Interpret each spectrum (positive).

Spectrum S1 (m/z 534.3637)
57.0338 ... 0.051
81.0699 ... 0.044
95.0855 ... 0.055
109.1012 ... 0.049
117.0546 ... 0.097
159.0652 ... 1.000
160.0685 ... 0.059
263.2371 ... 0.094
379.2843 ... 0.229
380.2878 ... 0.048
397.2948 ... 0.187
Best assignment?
C27H52NO9+; most likely C27H48O9 as [M+NH4]+. No structure assigned. It comes off at 7.6 min.
Peak assignments: 57.0338: C3H5O+ | 81.0699: C6H9+ | 95.0855: C7H11+ | 109.1012: C8H13+ | 117.0546: C5H9O3+ | 159.0652: C7H11O4+ | 263.2371: C18H31O+ | 397.2948: C23H41O5+

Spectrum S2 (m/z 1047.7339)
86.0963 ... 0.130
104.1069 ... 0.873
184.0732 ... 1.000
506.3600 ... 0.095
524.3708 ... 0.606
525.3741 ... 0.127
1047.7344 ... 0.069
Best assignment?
Composition C52H109N2O14P2+; not identified further. It comes off at 7.2 min.
Peak assignments: 86.0963: C5H12N+ | 104.1069: C5H14NO+ | 184.0732: C5H15NO4P+ | 506.3600: C26H53NO6P+ | 1047.7344: C52H109N2O14P2+ (precursor)

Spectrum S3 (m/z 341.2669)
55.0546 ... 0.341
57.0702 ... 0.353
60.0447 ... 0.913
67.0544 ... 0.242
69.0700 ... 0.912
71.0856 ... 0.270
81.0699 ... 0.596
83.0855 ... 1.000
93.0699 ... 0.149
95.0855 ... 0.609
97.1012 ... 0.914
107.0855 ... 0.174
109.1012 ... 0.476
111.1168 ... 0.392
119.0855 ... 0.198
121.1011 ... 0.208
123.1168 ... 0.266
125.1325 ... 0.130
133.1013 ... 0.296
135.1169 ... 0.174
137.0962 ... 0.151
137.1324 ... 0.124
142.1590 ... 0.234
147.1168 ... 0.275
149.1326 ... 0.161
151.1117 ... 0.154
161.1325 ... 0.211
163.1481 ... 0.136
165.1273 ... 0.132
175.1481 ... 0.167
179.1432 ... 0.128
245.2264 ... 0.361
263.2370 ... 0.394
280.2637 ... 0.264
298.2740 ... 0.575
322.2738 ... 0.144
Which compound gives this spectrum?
Composition C20H37O4+; not identified further. It comes off at 7.6 min.
Peak assignments: 55.0546: C4H7+ | 57.0702: C4H9+ | 67.0544: C5H7+ | 69.0700: C5H9+ | 71.0856: C5H11+ | 81.0699: C6H9+ | 83.0855: C6H11+ | 93.0699: C7H9+ | 95.0855: C7H11+ | 97.1012: C7H13+ | 107.0855: C8H11+ | 109.1012: C8H13+ | 111.1168: C8H15+ | 119.0855: C9H11+ | 121.1011: C9H13+ | 123.1168: C9H15+ | 125.1325: C9H17+ | 133.1013: C10H13+ | 135.1169: C10H15+ | 137.0962: C9H13O+ | 137.1324: C10H17+ | 147.1168: C11H15+ | 149.1326: C11H17+ | 151.1117: C10H15O+ | 161.1325: C12H17+ | 163.1481: C12H19+ | 165.1273: C11H17O+ | 175.1481: C13H19+ | 179.1432: C12H19O+ | 245.2264: C18H29+ loss of C2H8O4 | 263.2370: C18H31O+ loss of C2H6O3

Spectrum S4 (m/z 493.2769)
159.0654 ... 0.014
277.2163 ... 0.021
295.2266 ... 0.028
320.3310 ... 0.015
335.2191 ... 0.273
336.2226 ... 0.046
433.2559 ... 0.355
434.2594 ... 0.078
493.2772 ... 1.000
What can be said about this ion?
C25H42NaO8+; most likely C25H42O8 as [M+Na]+. No structure assigned. It comes off at 7.4 min.
Peak assignments: 159.0654: C7H11O4+ | 277.2163: C18H29O2+ | 295.2266: C18H31O3+ | 335.2191: C18H32NaO4+ | 433.2559: C23H38NaO6+ loss of C2H4O2 | 493.2772: C25H42NaO8+ (precursor)

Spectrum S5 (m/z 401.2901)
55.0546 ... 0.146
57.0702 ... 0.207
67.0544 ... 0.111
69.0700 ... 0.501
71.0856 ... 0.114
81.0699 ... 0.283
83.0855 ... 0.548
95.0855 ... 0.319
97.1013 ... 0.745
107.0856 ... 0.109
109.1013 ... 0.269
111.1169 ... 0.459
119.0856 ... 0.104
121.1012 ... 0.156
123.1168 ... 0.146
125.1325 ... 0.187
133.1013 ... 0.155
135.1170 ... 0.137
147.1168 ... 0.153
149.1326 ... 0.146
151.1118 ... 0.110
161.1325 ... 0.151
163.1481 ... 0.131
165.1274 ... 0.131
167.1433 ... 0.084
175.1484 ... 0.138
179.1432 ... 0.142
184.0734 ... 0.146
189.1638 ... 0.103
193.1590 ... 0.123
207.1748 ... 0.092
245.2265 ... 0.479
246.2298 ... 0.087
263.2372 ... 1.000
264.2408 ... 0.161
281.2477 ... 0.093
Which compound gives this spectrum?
Formula C21H36O5 ([M+CH3OH+H]+), rings plus double bonds: 4. No structure assigned. It comes off at 7.5 min.
Peak assignments: 55.0546: C4H7+ | 57.0702: C4H9+ | 67.0544: C5H7+ | 69.0700: C5H9+ | 71.0856: C5H11+ | 81.0699: C6H9+ | 83.0855: C6H11+ | 95.0855: C7H11+ | 97.1013: C7H13+ | 107.0856: C8H11+ | 109.1013: C8H13+ | 111.1169: C8H15+ | 119.0856: C9H11+ | 121.1012: C9H13+ | 123.1168: C9H15+ | 125.1325: C9H17+ | 133.1013: C10H13+ | 135.1170: C10H15+ | 147.1168: C11H15+ | 149.1326: C11H17+ | 151.1118: C10H15O+ | 161.1325: C12H17+ | 163.1481: C12H19+ | 165.1274: C11H17O+ | 167.1433: C11H19O+ | 175.1484: C13H19+ | 179.1432: C12H19O+ | 184.0734: C9H12O4+• | 189.1638: C14H21+ | 193.1590: C13H21O+ | 207.1748: C14H23O+ | 263.2372: C18H31O+ | 281.2477: C18H33O2+

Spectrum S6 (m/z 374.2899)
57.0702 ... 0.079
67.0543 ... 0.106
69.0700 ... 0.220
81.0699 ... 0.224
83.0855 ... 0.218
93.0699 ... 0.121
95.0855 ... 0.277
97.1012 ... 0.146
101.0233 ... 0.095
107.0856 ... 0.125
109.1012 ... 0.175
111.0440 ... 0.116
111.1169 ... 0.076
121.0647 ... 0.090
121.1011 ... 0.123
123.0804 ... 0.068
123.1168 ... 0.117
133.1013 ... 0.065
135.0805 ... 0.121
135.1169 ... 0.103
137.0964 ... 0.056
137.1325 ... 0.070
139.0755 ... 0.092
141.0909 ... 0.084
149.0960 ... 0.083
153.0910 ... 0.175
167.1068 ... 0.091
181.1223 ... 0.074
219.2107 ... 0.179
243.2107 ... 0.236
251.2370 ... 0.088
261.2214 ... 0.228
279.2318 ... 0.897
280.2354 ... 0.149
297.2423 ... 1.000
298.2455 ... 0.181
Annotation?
C20H40NO5+; most likely C20H36O5 as [M+NH4]+. No structure assigned. It comes off at 7.3 min.
Peak assignments: 57.0702: C4H9+ | 67.0543: C5H7+ | 69.0700: C5H9+ | 81.0699: C6H9+ | 83.0855: C6H11+ | 93.0699: C7H9+ | 95.0855: C7H11+ | 97.1012: C7H13+ | 101.0233: C4H5O3+ | 107.0856: C8H11+ | 109.1012: C8H13+ | 111.0440: C6H7O2+ | 111.1169: C8H15+ | 121.0647: C8H9O+ | 121.1011: C9H13+ | 123.0804: C8H11O+ | 123.1168: C9H15+ | 133.1013: C10H13+ | 135.0805: C9H11O+ | 135.1169: C10H15+ | 137.0964: C9H13O+ | 137.1325: C10H17+ | 139.0755: C8H11O2+ | 141.0909: C8H13O2+ | 149.0960: C10H13O+ | 153.0910: C9H13O2+ | 167.1068: C10H15O2+ | 181.1223: C11H17O2+ | 243.2107: C18H27+ | 251.2370: C17H31O+ | 261.2214: C18H29O+ | 279.2318: C18H31O2+ loss of C2H9NO3 | 297.2423: C18H33O3+ loss of C2H7NO2

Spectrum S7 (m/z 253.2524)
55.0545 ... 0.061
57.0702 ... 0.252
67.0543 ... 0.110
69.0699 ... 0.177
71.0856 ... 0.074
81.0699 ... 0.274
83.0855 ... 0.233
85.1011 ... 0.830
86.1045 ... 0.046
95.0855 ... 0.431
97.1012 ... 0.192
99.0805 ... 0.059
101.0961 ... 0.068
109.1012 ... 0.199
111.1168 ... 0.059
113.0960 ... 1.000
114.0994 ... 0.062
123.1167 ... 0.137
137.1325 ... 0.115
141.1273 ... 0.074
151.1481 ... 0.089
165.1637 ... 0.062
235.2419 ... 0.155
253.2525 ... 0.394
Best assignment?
Composition C17H33O+; not identified further. It comes off at 7.5 min.
Peak assignments: 55.0545: C4H7+ | 57.0702: C4H9+ | 67.0543: C5H7+ | 69.0699: C5H9+ | 71.0856: C5H11+ | 81.0699: C6H9+ | 83.0855: C6H11+ | 85.1011: C6H13+ | 95.0855: C7H11+ | 97.1012: C7H13+ | 99.0805: C6H11O+ | 101.0961: C6H13O+ | 109.1012: C8H13+ | 111.1168: C8H15+ | 113.0960: C7H13O+ | 123.1167: C9H15+ | 137.1325: C10H17+ | 141.1273: C9H17O+ | 151.1481: C11H19+ | 165.1637: C12H21+ loss of C5H12O | 235.2419: C17H31+ loss of H2O | 253.2525: C17H33O+ (precursor)

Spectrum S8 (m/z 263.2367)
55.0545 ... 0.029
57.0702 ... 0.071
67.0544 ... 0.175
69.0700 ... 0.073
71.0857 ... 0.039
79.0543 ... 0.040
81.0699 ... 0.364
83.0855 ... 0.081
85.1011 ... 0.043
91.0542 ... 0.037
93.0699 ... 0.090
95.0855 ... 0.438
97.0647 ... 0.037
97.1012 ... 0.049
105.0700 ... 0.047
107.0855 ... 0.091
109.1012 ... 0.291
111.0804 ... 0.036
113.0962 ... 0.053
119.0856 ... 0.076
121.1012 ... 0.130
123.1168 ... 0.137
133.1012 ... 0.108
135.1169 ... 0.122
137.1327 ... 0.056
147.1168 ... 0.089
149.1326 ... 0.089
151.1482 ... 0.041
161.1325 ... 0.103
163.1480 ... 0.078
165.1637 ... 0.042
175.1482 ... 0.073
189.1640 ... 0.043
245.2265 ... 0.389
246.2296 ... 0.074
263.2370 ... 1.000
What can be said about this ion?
Composition C18H31O+; not identified further. Class: Fatty Acyls. May be an in-source fragment. It comes off at 7.6 min.
Peak assignments: 55.0545: C4H7+ | 57.0702: C4H9+ | 67.0544: C5H7+ | 69.0700: C5H9+ | 71.0857: C5H11+ | 79.0543: C6H7+ | 81.0699: C6H9+ | 83.0855: C6H11+ | 85.1011: C6H13+ | 91.0542: C7H7+ | 93.0699: C7H9+ | 95.0855: C7H11+ | 97.0647: C6H9O+ | 97.1012: C7H13+ | 105.0700: C8H9+ | 107.0855: C8H11+ | 109.1012: C8H13+ | 111.0804: C7H11O+ | 113.0962: C7H13O+ | 119.0856: C9H11+ | 121.1012: C9H13+ | 123.1168: C9H15+ | 133.1012: C10H13+ | 135.1169: C10H15+ | 137.1327: C10H17+ | 147.1168: C11H15+ | 149.1326: C11H17+ | 151.1482: C11H19+ | 161.1325: C12H17+ | 163.1480: C12H19+ | 165.1637: C12H21+ loss of C6H10O | 175.1482: C13H19+ loss of C5H12O | 189.1640: C14H21+ loss of C4H10O | 245.2265: C18H29+ loss of H2O | 263.2370: C18H31O+ (precursor)

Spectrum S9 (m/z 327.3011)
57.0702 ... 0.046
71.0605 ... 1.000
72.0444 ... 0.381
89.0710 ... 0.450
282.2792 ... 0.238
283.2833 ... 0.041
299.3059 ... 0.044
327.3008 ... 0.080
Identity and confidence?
C19H39N2O2+; most likely C19H38N2O2 as [M+H]+. No structure assigned. It comes off at 7.5 min.
Possible structures for C19H38N2O2 [M+H]+ (probability): CCCCCCCCCCCCCCCC(=O)NCCNC=O (in silico): 7% | N-(3-amino-3-oxopropyl)hexadecanamide, CCCCCCCCCCCCCCCC(=O)NCCC(N)=O: 4% | something else: 89%
Peak assignments: 57.0702: C4H9+ | 71.0605: C3H7N2+ | 72.0444: C3H6NO+ | 89.0710: C3H9N2O+ | 282.2792: C18H36NO+ loss of CH3NO | 299.3059: C18H39N2O+ loss of CO | 327.3008: C19H39N2O2+ (precursor)

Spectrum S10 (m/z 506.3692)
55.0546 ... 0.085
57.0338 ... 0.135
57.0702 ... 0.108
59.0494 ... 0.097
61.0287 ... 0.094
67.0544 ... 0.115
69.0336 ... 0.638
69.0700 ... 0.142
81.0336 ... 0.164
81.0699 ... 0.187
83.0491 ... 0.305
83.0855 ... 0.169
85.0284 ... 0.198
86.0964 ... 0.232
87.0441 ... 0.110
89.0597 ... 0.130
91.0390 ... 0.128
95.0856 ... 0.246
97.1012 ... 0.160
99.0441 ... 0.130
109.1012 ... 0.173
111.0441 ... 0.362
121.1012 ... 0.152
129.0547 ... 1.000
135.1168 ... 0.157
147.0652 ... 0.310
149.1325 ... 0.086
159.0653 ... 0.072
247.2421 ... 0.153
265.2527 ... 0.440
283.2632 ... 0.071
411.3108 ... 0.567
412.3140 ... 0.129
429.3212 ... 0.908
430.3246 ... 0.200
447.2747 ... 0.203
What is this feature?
Composition C26H52NO8+; not identified further. It comes off at 7.3 min.
Peak assignments: 55.0546: C4H7+ | 57.0338: C3H5O+ | 57.0702: C4H9+ | 59.0494: C3H7O+ | 61.0287: C2H5O2+ | 67.0544: C5H7+ | 69.0336: C4H5O+ | 69.0700: C5H9+ | 81.0336: C5H5O+ | 81.0699: C6H9+ | 83.0491: C5H7O+ | 83.0855: C6H11+ | 85.0284: C4H5O2+ | 87.0441: C4H7O2+ | 89.0597: C4H9O2+ | 91.0390: C3H7O3+ | 95.0856: C7H11+ | 97.1012: C7H13+ | 99.0441: C5H7O2+ | 109.1012: C8H13+ | 111.0441: C6H7O2+ | 121.1012: C9H13+ | 129.0547: C6H9O3+ | 135.1168: C10H15+ | 147.0652: C6H11O4+ | 149.1325: C11H17+ | 159.0653: C7H11O4+ | 247.2421: C18H31+ | 265.2527: C18H33O+ | 283.2632: C18H35O2+ | 411.3108: C24H43O5+ loss of C2H9NO3 | 429.3212: C24H45O6+ loss of C2H7NO2

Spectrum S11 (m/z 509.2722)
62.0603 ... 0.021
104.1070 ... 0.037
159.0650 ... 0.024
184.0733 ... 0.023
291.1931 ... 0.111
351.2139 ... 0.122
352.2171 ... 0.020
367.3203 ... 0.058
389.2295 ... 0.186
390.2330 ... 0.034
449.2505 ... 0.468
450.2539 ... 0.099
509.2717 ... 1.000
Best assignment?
C25H42NaO9+; most likely C25H42O9 as [M+Na]+. No structure assigned. It comes off at 7.2 min.
Peak assignments: 159.0650: C7H11O4+ | 291.1931: C16H28NaO3+ | 351.2139: C18H32NaO5+ | 389.2295: C21H34NaO5+ | 449.2505: C23H38NaO7+ loss of C2H4O2 | 509.2717: C25H42NaO9+ (precursor)

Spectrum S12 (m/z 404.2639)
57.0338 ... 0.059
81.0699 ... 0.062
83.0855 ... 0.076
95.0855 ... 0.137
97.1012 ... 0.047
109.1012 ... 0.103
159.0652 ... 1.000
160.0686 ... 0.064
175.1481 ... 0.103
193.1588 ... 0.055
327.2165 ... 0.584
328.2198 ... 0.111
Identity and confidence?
C20H38NO7+; most likely C20H34O7 as [M+NH4]+. No structure assigned. Another ion of the same compound would help confirm this. It comes off at 7.1 min.
Peak assignments: 57.0338: C3H5O+ | 81.0699: C6H9+ | 83.0855: C6H11+ | 95.0855: C7H11+ | 97.1012: C7H13+ | 109.1012: C8H13+ | 159.0652: C7H11O4+ | 175.1481: C13H19+ | 193.1588: C13H21O+ | 327.2165: C18H31O5+ loss of C2H7NO2

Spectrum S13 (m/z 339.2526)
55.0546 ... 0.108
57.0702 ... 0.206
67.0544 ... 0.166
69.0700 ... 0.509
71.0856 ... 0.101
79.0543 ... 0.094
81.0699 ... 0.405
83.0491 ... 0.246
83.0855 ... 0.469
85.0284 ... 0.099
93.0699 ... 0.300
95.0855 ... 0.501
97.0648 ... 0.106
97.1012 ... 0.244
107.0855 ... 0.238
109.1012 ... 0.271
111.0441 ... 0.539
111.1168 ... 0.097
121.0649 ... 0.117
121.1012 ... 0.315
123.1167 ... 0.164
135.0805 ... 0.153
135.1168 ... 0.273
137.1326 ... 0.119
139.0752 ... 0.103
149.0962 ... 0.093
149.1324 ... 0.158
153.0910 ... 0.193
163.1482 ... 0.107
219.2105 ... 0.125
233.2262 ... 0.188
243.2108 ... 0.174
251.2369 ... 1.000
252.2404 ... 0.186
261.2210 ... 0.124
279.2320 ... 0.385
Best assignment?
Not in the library, but it fragments like FA 18:2;O offset by +42.0106 = +C2H2O. (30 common, 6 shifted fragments) Ion C20H35O4+, neutral C20H34O4. The scaffold is a hypothesis. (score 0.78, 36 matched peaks). It comes off at 7.3 min.
Peak assignments: 55.0546: C4H7+ | 57.0702: C4H9+ | 67.0544: C5H7+ | 69.0700: C5H9+ | 71.0856: C5H11+ | 79.0543: C6H7+ | 81.0699: C6H9+ | 83.0491: C5H7O+ | 83.0855: C6H11+ | 93.0699: C7H9+ | 95.0855: C7H11+ | 97.0648: C6H9O+ | 97.1012: C7H13+ | 107.0855: C8H11+ | 109.1012: C8H13+ | 111.0441: C6H7O2+ | 111.1168: C8H15+ | 121.0649: C8H9O+ | 121.1012: C9H13+ | 123.1167: C9H15+ | 135.0805: C9H11O+ | 135.1168: C10H15+ | 137.1326: C10H17+ | 139.0752: C8H11O2+ | 149.0962: C10H13O+ | 149.1324: C11H17+ | 153.0910: C9H13O2+ | 163.1482: C12H19+ | 243.2108: C18H27+ loss of C2H8O4 | 261.2210: C18H29O+ loss of C2H6O3 | 279.2320: C18H31O2+ loss of C2H4O2

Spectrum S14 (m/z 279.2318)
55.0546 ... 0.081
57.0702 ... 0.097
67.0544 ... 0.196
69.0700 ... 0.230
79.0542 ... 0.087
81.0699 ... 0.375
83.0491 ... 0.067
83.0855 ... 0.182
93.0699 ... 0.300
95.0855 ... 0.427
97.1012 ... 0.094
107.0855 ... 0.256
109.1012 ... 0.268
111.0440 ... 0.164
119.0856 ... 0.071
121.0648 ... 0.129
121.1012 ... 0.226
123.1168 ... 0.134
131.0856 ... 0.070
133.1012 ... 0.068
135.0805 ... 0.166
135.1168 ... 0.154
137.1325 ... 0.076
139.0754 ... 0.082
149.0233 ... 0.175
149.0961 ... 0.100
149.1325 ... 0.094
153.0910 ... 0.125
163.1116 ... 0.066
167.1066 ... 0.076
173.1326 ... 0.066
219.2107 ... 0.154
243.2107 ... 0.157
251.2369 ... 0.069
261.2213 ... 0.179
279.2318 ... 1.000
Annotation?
Composition C18H31O2+; not identified further. Class: Fatty Acyls. It comes off at 7.3 min.
Peak assignments: 55.0546: C4H7+ | 57.0702: C4H9+ | 67.0544: C5H7+ | 69.0700: C5H9+ | 79.0542: C6H7+ | 81.0699: C6H9+ | 83.0491: C5H7O+ | 83.0855: C6H11+ | 93.0699: C7H9+ | 95.0855: C7H11+ | 97.1012: C7H13+ | 107.0855: C8H11+ | 109.1012: C8H13+ | 111.0440: C6H7O2+ | 119.0856: C9H11+ | 121.0648: C8H9O+ | 121.1012: C9H13+ | 123.1168: C9H15+ | 131.0856: C10H11+ | 133.1012: C10H13+ | 135.0805: C9H11O+ | 135.1168: C10H15+ | 137.1325: C10H17+ | 139.0754: C8H11O2+ | 149.0961: C10H13O+ | 149.1325: C11H17+ | 153.0910: C9H13O2+ | 163.1116: C11H15O+ | 167.1066: C10H15O2+ | 219.2107: C16H27+ loss of C2H4O2 | 243.2107: C18H27+ loss of 2 H2O | 251.2369: C17H31O+ loss of CO | 261.2213: C18H29O+ loss of H2O | 279.2318: C18H31O2+ (precursor)

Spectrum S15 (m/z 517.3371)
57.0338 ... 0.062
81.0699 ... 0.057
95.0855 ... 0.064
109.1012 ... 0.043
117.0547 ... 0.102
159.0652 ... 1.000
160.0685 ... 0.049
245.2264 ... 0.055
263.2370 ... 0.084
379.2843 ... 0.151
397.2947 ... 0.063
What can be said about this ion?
C27H49O9+; most likely C27H48O9 as [M+H]+. No structure assigned. It comes off at 7.6 min.
Peak assignments: 57.0338: C3H5O+ | 81.0699: C6H9+ | 95.0855: C7H11+ | 109.1012: C8H13+ | 117.0547: C5H9O3+ | 159.0652: C7H11O4+ | 245.2264: C18H29+ | 263.2370: C18H31O+ | 379.2843: C23H39O4+ | 397.2947: C23H41O5+

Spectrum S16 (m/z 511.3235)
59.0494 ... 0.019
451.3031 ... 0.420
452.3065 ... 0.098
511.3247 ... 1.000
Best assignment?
C26H48NaO8+; most likely C26H48O8 as [M+Na]+. No structure assigned. It comes off at 7.6 min.
Possible structures for C26H48O8 [M+Na]+ (probability): CCCCCCCCCCCCCC(CCC(CC(=O)OC(CO)CO)OC(C)=O)OC(C)=O: 8% | CC(=O)OC(CCCCCCCCCCCCCC(C)OC1OC(C)C(O)CC1O)CC(=O)O (in silico): 3% | something else: 89%
Peak assignments: 59.0494: C3H7O+ | 451.3031: C24H44NaO6+ loss of C2H4O2 | 511.3247: C26H48NaO8+ (precursor)

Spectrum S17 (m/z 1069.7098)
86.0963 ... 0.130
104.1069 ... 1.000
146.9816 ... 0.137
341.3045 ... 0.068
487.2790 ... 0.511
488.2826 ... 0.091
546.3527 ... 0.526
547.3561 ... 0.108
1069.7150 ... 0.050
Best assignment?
Composition C52H108N2NaO14P2+; not identified further. It comes off at 7.2 min.
Peak assignments: 86.0963: C5H12N+ | 104.1069: C5H14NO+ | 146.9816: C2H5NaO4P+ | 1069.7150: C52H108N2NaO14P2+ (precursor)

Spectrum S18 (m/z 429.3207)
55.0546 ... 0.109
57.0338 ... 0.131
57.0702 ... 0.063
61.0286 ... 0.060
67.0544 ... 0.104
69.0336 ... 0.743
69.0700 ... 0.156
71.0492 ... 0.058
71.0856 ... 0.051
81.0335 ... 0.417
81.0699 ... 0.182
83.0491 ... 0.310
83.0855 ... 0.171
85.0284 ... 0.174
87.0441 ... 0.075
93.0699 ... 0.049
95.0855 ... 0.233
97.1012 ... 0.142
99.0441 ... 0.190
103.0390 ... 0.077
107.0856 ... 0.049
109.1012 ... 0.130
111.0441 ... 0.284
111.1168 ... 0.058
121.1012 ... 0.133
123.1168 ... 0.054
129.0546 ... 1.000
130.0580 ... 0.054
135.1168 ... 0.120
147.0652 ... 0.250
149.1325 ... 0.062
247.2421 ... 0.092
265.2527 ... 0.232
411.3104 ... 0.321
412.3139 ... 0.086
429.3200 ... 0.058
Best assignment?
Composition C24H45O6+; not identified further. It comes off at 7.4 min.
Peak assignments: 55.0546: C4H7+ | 57.0338: C3H5O+ | 57.0702: C4H9+ | 61.0286: C2H5O2+ | 67.0544: C5H7+ | 69.0336: C4H5O+ | 69.0700: C5H9+ | 71.0492: C4H7O+ | 71.0856: C5H11+ | 81.0335: C5H5O+ | 81.0699: C6H9+ | 83.0491: C5H7O+ | 83.0855: C6H11+ | 85.0284: C4H5O2+ | 87.0441: C4H7O2+ | 93.0699: C7H9+ | 95.0855: C7H11+ | 97.1012: C7H13+ | 99.0441: C5H7O2+ | 103.0390: C4H7O3+ | 107.0856: C8H11+ | 109.1012: C8H13+ | 111.0441: C6H7O2+ | 111.1168: C8H15+ | 121.1012: C9H13+ | 123.1168: C9H15+ | 129.0546: C6H9O3+ | 135.1168: C10H15+ | 147.0652: C6H11O4+ | 149.1325: C11H17+ | 247.2421: C18H31+ | 265.2527: C18H33O+ | 411.3104: C24H43O5+ loss of H2O | 429.3200: C24H45O6+ (precursor)

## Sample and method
Organism: Baboon
Instrument: Q Exactive
Preparation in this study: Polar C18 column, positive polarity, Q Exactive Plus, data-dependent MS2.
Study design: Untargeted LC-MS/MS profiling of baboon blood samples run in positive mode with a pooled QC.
Material: blood
Method: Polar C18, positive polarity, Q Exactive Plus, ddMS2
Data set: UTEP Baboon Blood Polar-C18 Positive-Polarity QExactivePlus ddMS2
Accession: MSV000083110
